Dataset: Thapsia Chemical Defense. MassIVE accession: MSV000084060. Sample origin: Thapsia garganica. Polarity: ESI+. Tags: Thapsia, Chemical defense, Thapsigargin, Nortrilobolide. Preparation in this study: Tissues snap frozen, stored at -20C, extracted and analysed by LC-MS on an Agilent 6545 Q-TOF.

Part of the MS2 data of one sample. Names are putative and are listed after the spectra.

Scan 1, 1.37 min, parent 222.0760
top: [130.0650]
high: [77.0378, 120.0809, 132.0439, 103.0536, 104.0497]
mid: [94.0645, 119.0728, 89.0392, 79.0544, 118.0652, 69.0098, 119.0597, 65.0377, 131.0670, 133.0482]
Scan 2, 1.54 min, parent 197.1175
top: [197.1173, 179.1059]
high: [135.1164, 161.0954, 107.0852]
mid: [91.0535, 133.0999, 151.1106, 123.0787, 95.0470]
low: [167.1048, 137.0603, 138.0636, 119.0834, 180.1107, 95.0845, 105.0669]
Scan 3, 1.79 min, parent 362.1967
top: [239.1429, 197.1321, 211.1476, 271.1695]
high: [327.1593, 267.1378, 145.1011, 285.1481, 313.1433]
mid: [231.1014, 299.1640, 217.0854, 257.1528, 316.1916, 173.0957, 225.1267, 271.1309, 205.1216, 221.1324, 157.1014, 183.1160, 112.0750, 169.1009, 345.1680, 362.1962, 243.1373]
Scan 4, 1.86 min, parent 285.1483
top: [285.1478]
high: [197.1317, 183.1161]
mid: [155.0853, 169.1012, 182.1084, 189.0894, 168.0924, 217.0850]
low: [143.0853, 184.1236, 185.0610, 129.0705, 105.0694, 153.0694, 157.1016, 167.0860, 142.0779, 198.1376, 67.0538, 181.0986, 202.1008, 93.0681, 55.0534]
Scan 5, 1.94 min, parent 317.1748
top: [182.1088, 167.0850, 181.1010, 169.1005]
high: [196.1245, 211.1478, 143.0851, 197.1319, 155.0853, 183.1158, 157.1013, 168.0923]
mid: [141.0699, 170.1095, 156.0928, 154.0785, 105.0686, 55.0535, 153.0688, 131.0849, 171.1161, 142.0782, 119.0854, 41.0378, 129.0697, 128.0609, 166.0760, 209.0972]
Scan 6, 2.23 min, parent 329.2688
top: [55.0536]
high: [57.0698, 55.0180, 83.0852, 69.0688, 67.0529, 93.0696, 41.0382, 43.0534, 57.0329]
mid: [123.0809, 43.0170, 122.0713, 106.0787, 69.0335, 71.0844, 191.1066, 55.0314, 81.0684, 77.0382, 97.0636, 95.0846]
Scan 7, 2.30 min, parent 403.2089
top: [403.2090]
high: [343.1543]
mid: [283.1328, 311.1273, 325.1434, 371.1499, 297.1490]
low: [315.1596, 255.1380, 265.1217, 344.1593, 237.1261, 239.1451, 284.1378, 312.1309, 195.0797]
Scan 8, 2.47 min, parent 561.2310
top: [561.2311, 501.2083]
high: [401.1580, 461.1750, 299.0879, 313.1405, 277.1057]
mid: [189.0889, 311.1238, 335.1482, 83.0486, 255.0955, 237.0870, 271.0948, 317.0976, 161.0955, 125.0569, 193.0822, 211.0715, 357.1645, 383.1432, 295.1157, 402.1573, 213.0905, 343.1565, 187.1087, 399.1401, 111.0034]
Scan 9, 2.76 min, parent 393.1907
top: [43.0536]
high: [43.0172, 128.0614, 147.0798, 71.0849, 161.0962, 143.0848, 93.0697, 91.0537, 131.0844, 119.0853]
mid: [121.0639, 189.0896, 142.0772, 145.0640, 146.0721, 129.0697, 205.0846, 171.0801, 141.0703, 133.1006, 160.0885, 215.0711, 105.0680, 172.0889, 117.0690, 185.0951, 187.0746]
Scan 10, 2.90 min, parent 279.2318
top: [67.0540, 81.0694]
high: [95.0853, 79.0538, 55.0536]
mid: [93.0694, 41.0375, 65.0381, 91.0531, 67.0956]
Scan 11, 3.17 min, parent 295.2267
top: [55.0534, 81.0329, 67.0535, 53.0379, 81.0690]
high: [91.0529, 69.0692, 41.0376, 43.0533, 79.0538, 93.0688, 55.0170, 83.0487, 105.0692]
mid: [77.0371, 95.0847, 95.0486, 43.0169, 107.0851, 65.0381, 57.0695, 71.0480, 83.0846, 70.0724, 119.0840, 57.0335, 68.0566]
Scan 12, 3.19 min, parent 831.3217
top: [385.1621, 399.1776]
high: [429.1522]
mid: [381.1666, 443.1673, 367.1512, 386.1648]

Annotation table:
1 (222.0760): C11H12NO4+; most likely C11H11NO4 as [M+H]+. No structure assigned.
Peak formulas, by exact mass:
65.0377 = C5H5+
77.0378 = C6H5+
79.0544 = C6H7+
89.0392 = C7H5+
94.0645 = C6H8N+
103.0536 = C8H7+
104.0497 = C7H6N+
118.0652 = C8H8N+
120.0809 = C8H10N+
130.0650 = C9H8N+ (C2H4O4 lost)
132.0439 = C8H6NO+ (C3H6O3 lost)
Structure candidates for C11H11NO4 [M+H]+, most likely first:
1,2,3,4-tetrahydroquinoline-2,4-dicarboxylic acid, O=C(O)C1CC(C(=O)O)c2ccccc2N1 6%
O=C(O)C(O)CC1C(=O)Nc2ccccc21 (in silico) 4%
other 90%
2 (197.1175): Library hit: Loliolide; C11H16O3; [M+H]+; CC1(C)CC(O)CC2(C)OC(=O)C=C12. Compound class: Benzofurans.
Peak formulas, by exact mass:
91.0535 = C7H7+
95.0845 = C7H11+
107.0852 = C8H11+ (C3H6O3 lost)
133.0999 = C10H13+ (CH2O2 + H2O lost)
135.1164 = C10H15+ (CH2O3 lost)
151.1106 = C10H15O+ (CH2O2 lost)
161.0954 = C11H13O+ (2 H2O lost)
179.1059 = C11H15O2+ (H2O lost)
197.1173 = precursor
3 (362.1967): The ion is C20H28NO5+.
Peak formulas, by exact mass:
112.0750 = C6H10NO+
145.1011 = C11H13+
157.1014 = C12H13+
169.1009 = C13H13+
173.0957 = C12H13O+
183.1160 = C14H15+
197.1321 = C15H17+
205.1216 = C13H17O2+
211.1476 = C16H19+
217.0854 = C13H13O3+
221.1324 = C17H17+
225.1267 = C16H17O+
231.1014 = C14H15O3+
239.1429 = C17H19O+
243.1373 = C16H19O2+
257.1528 = C17H21O2+
267.1378 = C18H19O2+ (C2H9NO3 lost)
271.1309 = C17H19O3+ (C3H9NO2 lost)
271.1695 = C18H23O2+ (C2H5NO3 lost)
285.1481 = C18H21O3+ (C2H7NO2 lost)
299.1640 = C19H23O3+ (CH5NO2 lost)
313.1433 = C19H21O4+ (CH7NO lost)
327.1593 = C20H23O4+ (H2O + NH3 lost)
345.1680 = C20H25O5+ (NH3 lost)
362.1962 = precursor
4 (285.1483): The ion is C18H21O3+.
Peak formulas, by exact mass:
55.0534 = C4H7+
67.0538 = C5H7+
105.0694 = C8H9+
143.0853 = C11H11+
153.0694 = C12H9+
155.0853 = C12H11+
168.0924 = C13H12+•
169.1012 = C13H13+
182.1084 = C14H14+•
183.1161 = C14H15+
184.1236 = C14H16+•
189.0894 = C12H13O2+ (C6H8O lost)
197.1317 = C15H17+ (C3H4O3 lost)
217.0850 = C13H13O3+ (C5H8 lost)
285.1478 = precursor
5 (317.1748): The ion is C19H25O4+.
Peak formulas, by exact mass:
41.0378 = C3H5+
55.0535 = C4H7+
105.0686 = C8H9+
119.0854 = C9H11+
129.0697 = C10H9+
131.0849 = C10H11+
141.0699 = C11H9+
143.0851 = C11H11+
153.0688 = C12H9+
155.0853 = C12H11+
156.0928 = C12H12+•
157.1013 = C12H13+
167.0850 = C13H11+
168.0923 = C13H12+•
169.1005 = C13H13+
171.1161 = C13H15+
181.1010 = C14H13+
182.1088 = C14H14+•
183.1158 = C14H15+
196.1245 = C15H16+•
197.1319 = C15H17+
211.1478 = C16H19+
6 (329.2688): Level 3: related to the [M+H]+ ion of Dihexyl nonanedioate, CCCCCCOC(=O)CCCCCCCC(=O)OCCCCCC, with -C2H4 (-28.0313 Da). Likely C19H36O4, observed as [M+H]+. The scaffold is a hypothesis.
Peak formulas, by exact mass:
41.0382 = C3H5+
43.0170 = C2H3O+
43.0534 = C3H7+
55.0180 = C3H3O+
55.0536 = C4H7+
57.0329 = C3H5O+
57.0698 = C4H9+
67.0529 = C5H7+
69.0335 = C4H5O+
69.0688 = C5H9+
83.0852 = C6H11+
93.0696 = C7H9+
97.0636 = C6H9O+
7 (403.2089): No annotation.
8 (561.2310): C27H38NaO11+; most likely C27H38O11 as [M+Na]+. No structure assigned.
Peak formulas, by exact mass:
83.0486 = C5H7O+
125.0569 = C5H10NaO2+
161.0955 = C11H13O+
187.1087 = C11H16NaO+
193.0822 = C9H14NaO3+
211.0715 = C12H12NaO2+
213.0905 = C14H13O2+
237.0870 = C14H14NaO2+
271.0948 = C16H15O4+
277.1057 = C15H17O5+
299.0879 = C15H16NaO5+
311.1238 = C17H20NaO4+
317.0976 = C15H18NaO6+
335.1482 = C18H23O6+
343.1565 = C13H27O10+
357.1645 = C19H26NaO5+
383.1432 = C20H24NaO6+
399.1401 = C20H24NaO7+
401.1580 = C22H25O7+
461.1750 = C22H30NaO9+
501.2083 = C25H34NaO9+ (C2H4O2 lost)
561.2311 = precursor
Structure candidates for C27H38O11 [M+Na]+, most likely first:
CC=C(C)C(=O)OC1C(C)=C2C(C1OC(=O)CC(C)C)C(C)(OC(C)=O)CC(O)C1(O)C2OC(=O)C1(C)O 18%
other 82%
9 (393.1907): C21H29O7+; most likely C21H28O7 as [M+H]+. No structure assigned.
Peak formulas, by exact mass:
43.0172 = C2H3O+
43.0536 = C3H7+
71.0849 = C5H11+
91.0537 = C7H7+
93.0697 = C7H9+
117.0690 = C9H9+
119.0853 = C9H11+
121.0639 = C8H9O+
128.0614 = C10H8+•
129.0697 = C10H9+
131.0844 = C10H11+
133.1006 = C10H13+
141.0703 = C11H9+
142.0772 = C11H10+•
143.0848 = C11H11+
145.0640 = C10H9O+
146.0721 = C10H10O+•
147.0798 = C10H11O+
160.0885 = C11H12O+•
161.0962 = C11H13O+
171.0801 = C12H11O+
185.0951 = C13H13O+
187.0746 = C12H11O2+
189.0896 = C12H13O2+
205.0846 = C12H13O3+
10 (279.2318): FA 18:3, C18H30O2, [M+H]+ (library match). Compound class: fatty acid.
Peak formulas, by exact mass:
55.0536 = C4H7+
65.0381 = C5H5+
67.0540 = C5H7+
79.0538 = C6H7+
81.0694 = C6H9+
93.0694 = C7H9+
95.0853 = C7H11+
11 (295.2267): C18H31O3+; most likely C18H30O3 as [M+H]+. No structure assigned.
Peak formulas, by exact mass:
41.0376 = C3H5+
43.0169 = C2H3O+
43.0533 = C3H7+
53.0379 = C4H5+
55.0170 = C3H3O+
55.0534 = C4H7+
57.0335 = C3H5O+
57.0695 = C4H9+
65.0381 = C5H5+
67.0535 = C5H7+
69.0692 = C5H9+
71.0480 = C4H7O+
79.0538 = C6H7+
81.0329 = C5H5O+
81.0690 = C6H9+
83.0487 = C5H7O+
83.0846 = C6H11+
91.0529 = C7H7+
93.0688 = C7H9+
95.0486 = C6H7O+
95.0847 = C7H11+
105.0692 = C8H9+
107.0851 = C8H11+
119.0840 = C9H11+
12 (831.3217): No confident match or formula.
